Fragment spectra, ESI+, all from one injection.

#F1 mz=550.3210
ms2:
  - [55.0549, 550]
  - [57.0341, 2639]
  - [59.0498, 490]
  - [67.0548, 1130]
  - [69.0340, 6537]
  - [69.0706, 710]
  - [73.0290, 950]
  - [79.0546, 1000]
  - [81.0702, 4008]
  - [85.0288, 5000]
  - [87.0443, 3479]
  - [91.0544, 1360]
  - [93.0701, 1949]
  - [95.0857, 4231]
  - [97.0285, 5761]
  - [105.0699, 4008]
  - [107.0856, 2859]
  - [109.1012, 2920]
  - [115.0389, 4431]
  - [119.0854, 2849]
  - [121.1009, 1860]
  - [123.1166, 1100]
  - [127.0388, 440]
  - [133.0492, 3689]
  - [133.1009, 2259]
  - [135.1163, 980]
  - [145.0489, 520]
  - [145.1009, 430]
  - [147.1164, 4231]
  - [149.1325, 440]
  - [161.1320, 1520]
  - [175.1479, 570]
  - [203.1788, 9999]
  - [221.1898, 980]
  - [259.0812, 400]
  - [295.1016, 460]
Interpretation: Ion C26H48NO11+, likely [M+NH4]+ of C26H44O11; structure open. Class: Prenol lipids. Confidence 0.99. CE 27.5.
Peaks: 55.0549 C4H7+; 57.0341 C3H5O+; 59.0498 C3H7O+; 67.0548 C5H7+; 69.0340 C4H5O+; 69.0706 C5H9+; 73.0290 C3H5O2+; 79.0546 C6H7+; 81.0702 C6H9+; 85.0288 C4H5O2+; 87.0443 C4H7O2+; 91.0544 C7H7+; 93.0701 C7H9+; 95.0857 C7H11+; 97.0285 C5H5O2+; 105.0699 C8H9+; 107.0856 C8H11+; 109.1012 C8H13+; 115.0389 C5H7O3+; 119.0854 C9H11+; 121.1009 C9H13+; 123.1166 C9H15+; 127.0388 C6H7O3+; 133.0492 C5H9O4+; 133.1009 C10H13+; 135.1163 C10H15+; 145.0489 C6H9O4+; 145.1009 C11H13+; 147.1164 C11H15+; 149.1325 C11H17+; 161.1320 C12H17+; 175.1479 C13H19+; 203.1788 C15H23+; 221.1898 C15H25O+; 259.0812 C11H15O7+; 295.1016 C11H19O9+

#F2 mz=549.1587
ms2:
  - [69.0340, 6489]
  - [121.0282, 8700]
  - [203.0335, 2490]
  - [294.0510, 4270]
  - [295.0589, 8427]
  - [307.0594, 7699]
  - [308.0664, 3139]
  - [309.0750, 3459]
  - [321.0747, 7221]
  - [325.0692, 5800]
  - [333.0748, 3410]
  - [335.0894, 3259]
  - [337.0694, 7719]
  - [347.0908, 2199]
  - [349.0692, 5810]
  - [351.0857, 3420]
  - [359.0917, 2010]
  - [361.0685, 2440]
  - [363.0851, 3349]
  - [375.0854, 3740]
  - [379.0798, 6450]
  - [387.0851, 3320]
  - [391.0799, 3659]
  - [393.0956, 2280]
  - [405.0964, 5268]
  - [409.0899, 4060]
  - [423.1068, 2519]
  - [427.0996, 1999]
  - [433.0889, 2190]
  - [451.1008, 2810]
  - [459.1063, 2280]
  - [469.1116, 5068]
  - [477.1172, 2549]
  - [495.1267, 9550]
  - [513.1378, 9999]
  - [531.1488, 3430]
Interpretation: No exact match. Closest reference: Isoviolanthin, CC1OC(c2c(O)c(C3OC(CO)C(O)C(O)C3O)c3oc(-c4ccc(O)cc4)cc(=O)c3c2O)C(O)C(O)C1O ([M+H]+ 579.1708), shifted by -30.0106 (-CH2O). So [M+H]+ of C26H28O13. The link is tentative. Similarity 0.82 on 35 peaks. CE 27.5.
Peaks: 69.0340 C4H5O+; 121.0282 C7H5O2+; 294.0510 C17H10O5+•; 295.0589 C17H11O5+; 307.0594 C18H11O5+; 309.0750 C18H13O5+; 321.0747 C19H13O5+; 325.0692 C18H13O6+; 337.0694 C19H13O6+; 351.0857 C20H15O6+ loss of C6H14O7; 387.0851 C23H15O6+ loss of C3H14O7; 405.0964 C23H17O7+ loss of C3H12O6; 423.1068 C23H19O8+ loss of C3H10O5; 451.1008 C24H19O9+ loss of C2H10O4; 459.1063 C26H19O8+ loss of H10O5; 469.1116 C24H21O10+ loss of C2H8O3; 477.1172 C26H21O9+ loss of H8O4; 495.1267 C26H23O10+ loss of 3 H2O; 513.1378 C26H25O11+ loss of 2 H2O; 531.1488 C26H27O12+ loss of H2O

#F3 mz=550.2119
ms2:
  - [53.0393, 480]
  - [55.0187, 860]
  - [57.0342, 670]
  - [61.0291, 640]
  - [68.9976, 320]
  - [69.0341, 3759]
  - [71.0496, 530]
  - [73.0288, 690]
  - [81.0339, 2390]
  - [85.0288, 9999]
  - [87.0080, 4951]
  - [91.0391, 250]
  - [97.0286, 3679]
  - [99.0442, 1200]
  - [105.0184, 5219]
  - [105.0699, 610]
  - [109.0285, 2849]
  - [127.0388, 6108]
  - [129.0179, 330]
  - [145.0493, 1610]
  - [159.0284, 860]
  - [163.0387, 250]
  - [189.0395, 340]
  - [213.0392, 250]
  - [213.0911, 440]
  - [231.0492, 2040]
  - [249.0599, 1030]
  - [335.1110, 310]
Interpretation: Level 3: related to the [M+NH4]+ ion of Phenethyl sophoroside, OCC1OC(OC2C(OCCc3ccccc3)OC(CO)C(O)C2O)C(O)C(O)C1O, with +C3H2O3 (+86.0004 Da). Likely C23H32O14, observed as [M+NH4]+. The scaffold is a hypothesis. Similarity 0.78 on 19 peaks. CE 27.5.
Peaks: 53.0393 C4H5+; 55.0187 C3H3O+; 57.0342 C3H5O+; 61.0291 C2H5O2+; 69.0341 C4H5O+; 71.0496 C4H7O+; 73.0288 C3H5O2+; 81.0339 C5H5O+; 85.0288 C4H5O2+; 91.0391 C3H7O3+; 97.0286 C5H5O2+; 99.0442 C5H7O2+; 105.0699 C8H9+; 109.0285 C6H5O2+; 127.0388 C6H7O3+; 129.0179 C5H5O4+; 145.0493 C6H9O4+; 159.0284 C6H7O5+; 213.0392 C9H9O6+; 231.0492 C9H11O7+

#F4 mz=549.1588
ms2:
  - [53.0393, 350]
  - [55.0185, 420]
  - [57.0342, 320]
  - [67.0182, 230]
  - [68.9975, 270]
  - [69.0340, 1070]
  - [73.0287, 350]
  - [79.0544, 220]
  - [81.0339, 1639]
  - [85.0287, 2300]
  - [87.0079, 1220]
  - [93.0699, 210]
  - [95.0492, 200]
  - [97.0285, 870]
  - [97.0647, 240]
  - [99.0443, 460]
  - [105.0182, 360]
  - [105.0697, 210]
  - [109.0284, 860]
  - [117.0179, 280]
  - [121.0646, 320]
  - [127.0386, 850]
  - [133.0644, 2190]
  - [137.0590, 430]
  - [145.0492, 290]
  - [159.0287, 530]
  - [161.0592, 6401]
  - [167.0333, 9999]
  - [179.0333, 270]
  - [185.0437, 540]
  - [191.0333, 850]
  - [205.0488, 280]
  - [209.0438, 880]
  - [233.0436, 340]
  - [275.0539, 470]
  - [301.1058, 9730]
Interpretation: Ion C26H29O13+, likely [M+H]+ of C26H28O13; structure open. Confidence 0.84. CE 27.5.
Candidates for C26H28O13 [M+H]+, with the chance of each: COc1ccc2c(c1OC)OC1c3ccc(OC4OC(COC(=O)CC(=O)O)C(O)C(O)C4O)cc3OCC21: 0.21; COc1ccc2c(c1)OC1c3c(OC)cc(OC4OC(COC(=O)CC(=O)O)C(O)C(O)C4O)cc3OCC21 (in silico): 0.04; not listed: 0.75
Peaks: 55.0185 C3H3O+; 69.0340 C4H5O+; 81.0339 C5H5O+; 85.0287 C4H5O2+; 87.0079 C3H3O3+; 97.0285 C5H5O2+; 99.0443 C5H7O2+; 109.0284 C6H5O2+; 127.0386 C6H7O3+; 133.0644 C9H9O+; 137.0590 C8H9O2+; 159.0287 C6H7O5+; 161.0592 C10H9O2+; 167.0333 C8H7O4+; 185.0437 C8H9O5+; 191.0333 C10H7O4+; 209.0438 C10H9O5+; 275.0539 C14H11O6+; 301.1058 C17H17O5+

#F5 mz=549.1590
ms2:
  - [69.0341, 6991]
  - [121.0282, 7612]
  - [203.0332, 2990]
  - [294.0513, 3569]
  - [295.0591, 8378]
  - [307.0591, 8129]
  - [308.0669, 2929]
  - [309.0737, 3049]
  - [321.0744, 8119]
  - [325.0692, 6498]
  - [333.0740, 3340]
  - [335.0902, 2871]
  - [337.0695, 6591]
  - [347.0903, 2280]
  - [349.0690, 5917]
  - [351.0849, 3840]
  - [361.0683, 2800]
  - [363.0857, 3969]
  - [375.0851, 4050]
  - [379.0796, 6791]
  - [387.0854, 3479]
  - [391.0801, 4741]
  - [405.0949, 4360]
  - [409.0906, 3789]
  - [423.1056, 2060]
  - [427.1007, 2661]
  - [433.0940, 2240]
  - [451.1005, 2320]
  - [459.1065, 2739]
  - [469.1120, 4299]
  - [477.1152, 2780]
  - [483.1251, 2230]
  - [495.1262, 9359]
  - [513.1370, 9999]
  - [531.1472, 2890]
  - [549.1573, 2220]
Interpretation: Ion C26H29O13+, likely [M+H]+ of C26H28O13; structure open. Class: Flavonoids. Confidence 0.96. CE 27.5.
Candidates for C26H28O13 [M+H]+, with the chance of each: CC1OC(c2c(O)c(C3OCC(O)C(O)C3O)c3oc(-c4ccc(O)cc4)cc(=O)c3c2O)C(O)C(O)C1O (in silico): 0.08; CC1OC(c2c(O)c(C3OCC(O)C(O)C3O)c(O)c3c(=O)cc(-c4ccc(O)cc4)oc23)C(O)C(O)C1O (in silico): 0.04; not listed: 0.88
Peaks: 69.0341 C4H5O+; 121.0282 C7H5O2+; 203.0332 C11H7O4+; 294.0513 C17H10O5+•; 295.0591 C17H11O5+; 307.0591 C18H11O5+; 308.0669 C18H12O5+•; 321.0744 C19H13O5+; 325.0692 C18H13O6+; 335.0902 C20H15O5+; 337.0695 C19H13O6+; 351.0849 C20H15O6+ loss of C6H14O7; 387.0854 C23H15O6+ loss of C3H14O7; 423.1056 C23H19O8+ loss of C3H10O5; 427.1007 C22H19O9+ loss of C4H10O4; 451.1005 C24H19O9+ loss of C2H10O4; 459.1065 C26H19O8+ loss of H10O5; 469.1120 C24H21O10+ loss of C2H8O3; 513.1370 C26H25O11+ loss of 2 H2O; 549.1573 C26H29O13+ precursor

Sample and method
Species named by the depositors: Nerium oleander
MS platform: Q Exactive
Dataset: Reference metabolome of Nerium oleander, several tissues, redundant spectra removed
